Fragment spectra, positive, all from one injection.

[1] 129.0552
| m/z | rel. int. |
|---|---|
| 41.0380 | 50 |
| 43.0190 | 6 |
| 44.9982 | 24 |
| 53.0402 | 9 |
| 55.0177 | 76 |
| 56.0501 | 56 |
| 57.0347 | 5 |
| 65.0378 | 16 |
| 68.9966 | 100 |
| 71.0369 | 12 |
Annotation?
Ion formula C6H9O3+; adduct and structure open. Elutes at 0.5 min.
Assigned peaks: 41.0380: C3H5+; 44.9982: CHO2+; 55.0177: C3H3O+; 65.0378: C5H5+; 68.9966: C3HO2+
Structure candidates for C6H8O3 [M+H]+, most likely first: 2,6-dioxabicyclo[2.2.2]octan-3-one, O=C1OC2CCC1CO2 0.09; Dihydrophloroglucinol, O=C1C=C(O)CC(O)C1 0.04; none of these 0.87

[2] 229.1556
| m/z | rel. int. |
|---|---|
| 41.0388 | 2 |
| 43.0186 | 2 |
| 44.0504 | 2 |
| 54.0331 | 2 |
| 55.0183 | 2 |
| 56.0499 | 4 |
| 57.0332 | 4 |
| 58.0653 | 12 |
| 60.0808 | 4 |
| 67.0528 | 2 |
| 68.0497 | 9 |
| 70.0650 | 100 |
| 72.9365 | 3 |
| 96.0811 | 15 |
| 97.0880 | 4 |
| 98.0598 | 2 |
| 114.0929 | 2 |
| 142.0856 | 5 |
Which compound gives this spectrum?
Ion formula C11H21N2O3+; adduct and structure open. Elutes at 0.6 min.
Assigned peaks: 56.0499: C3H6N+; 58.0653: C3H8N+; 68.0497: C4H6N+; 70.0650: C4H8N+; 96.0811: C6H10N+; 142.0856: C7H12NO2+
Structure candidates for C11H20N2O3 [M]+, most likely first: Tmap, CC(C(=O)N1CCCC1C(=O)[O-])[N+](C)(C)C 0.30; none of these 0.70

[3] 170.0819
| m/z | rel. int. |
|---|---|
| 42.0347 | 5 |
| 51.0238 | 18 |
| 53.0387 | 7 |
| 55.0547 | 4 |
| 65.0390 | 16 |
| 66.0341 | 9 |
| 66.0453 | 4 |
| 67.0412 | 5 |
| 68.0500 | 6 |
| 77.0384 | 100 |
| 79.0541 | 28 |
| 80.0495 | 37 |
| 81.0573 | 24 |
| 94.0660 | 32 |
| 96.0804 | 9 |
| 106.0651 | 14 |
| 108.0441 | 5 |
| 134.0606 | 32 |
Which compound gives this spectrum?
Level 3: C8H11NO3 | [M+H]+ | pyridoxine or isomer | Cc1ncc(CO)c(CO)c1O. Elutes at 0.7 min.
Assigned peaks: 42.0347: C2H4N+; 51.0238: C4H3+; 53.0387: C4H5+; 65.0390: C5H5+; 77.0384: C6H5+; 79.0541: C6H7+; 80.0495: C5H6N+; 94.0660: C6H8N+; 106.0651: C7H8N+

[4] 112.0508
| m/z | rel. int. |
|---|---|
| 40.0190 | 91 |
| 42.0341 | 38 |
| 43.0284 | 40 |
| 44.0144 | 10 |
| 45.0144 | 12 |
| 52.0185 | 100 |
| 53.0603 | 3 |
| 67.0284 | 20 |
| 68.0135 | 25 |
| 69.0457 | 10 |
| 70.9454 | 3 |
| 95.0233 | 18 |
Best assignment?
Putatively Cytosine (C4H5N3O, [M+H]+): [nH]1ccc(N)nc1=O. Elutes at 0.6 min.
Assigned peaks: 40.0190: C2H2N+; 42.0341: C2H4N+; 52.0185: C3H2N+; 67.0284: C3H3N2+; 68.0135: C3H2NO+; 69.0457: C3H5N2+; 95.0233: C4H3N2O+

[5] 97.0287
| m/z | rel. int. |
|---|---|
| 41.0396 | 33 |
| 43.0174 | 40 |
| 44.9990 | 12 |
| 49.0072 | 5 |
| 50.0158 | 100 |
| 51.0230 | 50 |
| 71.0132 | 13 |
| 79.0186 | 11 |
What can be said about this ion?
Ion formula C5H5O2+; adduct and structure open. Elutes at 0.6 min.
Assigned peaks: 41.0396: C3H5+; 43.0174: C2H3O+; 49.0072: C4H+; 50.0158: C4H2+•; 51.0230: C4H3+; 71.0132: C3H3O2+; 79.0186: C5H3O+
Structure candidates for C5H4O2 [M+H]+, most likely first: Furfural, O=Cc1ccco1 0.45; 2-Pyrone, O=c1cccco1 0.09; 4-Pyrone, O=c1ccocc1 0.07; none of these 0.39

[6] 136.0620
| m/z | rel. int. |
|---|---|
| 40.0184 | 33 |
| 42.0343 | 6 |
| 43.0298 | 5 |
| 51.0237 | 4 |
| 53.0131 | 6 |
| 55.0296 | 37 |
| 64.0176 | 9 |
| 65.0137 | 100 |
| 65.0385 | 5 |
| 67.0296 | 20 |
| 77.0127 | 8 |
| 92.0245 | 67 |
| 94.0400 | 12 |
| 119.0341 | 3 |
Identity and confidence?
Adenine, C5H5N5, [M+H]+, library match (level 2). SMILES Nc1nc[nH]c2ncnc1-2 A positional isomer or stereoisomer could give the same spectrum. Elutes at 0.9 min.
Assigned peaks: 40.0184: C2H2N+; 53.0131: C2HN2+; 55.0296: C2H3N2+; 65.0137: C3HN2+; 67.0296: C3H3N2+; 77.0127: C4HN2+; 92.0245: C4H2N3+; 94.0400: C4H4N3+

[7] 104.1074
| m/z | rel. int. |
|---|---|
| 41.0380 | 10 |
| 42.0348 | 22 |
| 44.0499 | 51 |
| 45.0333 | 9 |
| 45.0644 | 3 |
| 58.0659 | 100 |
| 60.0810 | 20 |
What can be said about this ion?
Level 2: Choline | C5H14NO | [M]+ | C[N+](C)(C)CCO Isomers are not excluded. Elutes at 0.3 min.
Assigned peaks: 42.0348: C2H4N+; 44.0499: C2H6N+; 45.0333: C2H5O+; 58.0659: C3H8N+ dimethyliminium; 60.0810: C3H10N+ protonated trimethylamine

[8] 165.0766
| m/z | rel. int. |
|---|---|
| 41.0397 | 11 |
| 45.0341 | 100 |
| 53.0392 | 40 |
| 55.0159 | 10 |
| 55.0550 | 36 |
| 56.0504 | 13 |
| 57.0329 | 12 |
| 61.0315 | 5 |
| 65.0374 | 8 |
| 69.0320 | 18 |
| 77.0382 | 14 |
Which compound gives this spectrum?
Likely formula C6H12O5 ([M+H]+, ion C6H13O5+). Elutes at 0.5 min.
Assigned peaks: 45.0341: C2H5O+; 53.0392: C4H5+; 55.0550: C4H7+; 57.0329: C3H5O+
Structure candidates for C6H12O5 [M+H]+, most likely first: 2-[(1R)-1,2-dihydroxyethyl]oxolane-3,4-diol, OCC(O)C1OCC(O)C1O 0.25; 1,5-anhydro-glucitol, OCC1OCC(O)C(O)C1O 0.14; 1-[(2R)-oxiran-2-yl]butane-1,2,3,4-tetrol, OCC(O)C(O)C(O)C1CO1 0.05; none of these 0.56

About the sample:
This injection: run type: pooled QC; method: positive ESI, C18, iterative data-dependent MS/MS, collision energy 40 eV
Dataset: Apple Fruit Methanolic Extraction of Metabolites - Data Dependent LC-MSMS
Keywords: apple, methanol, fruit, food, metabolomics
Accession: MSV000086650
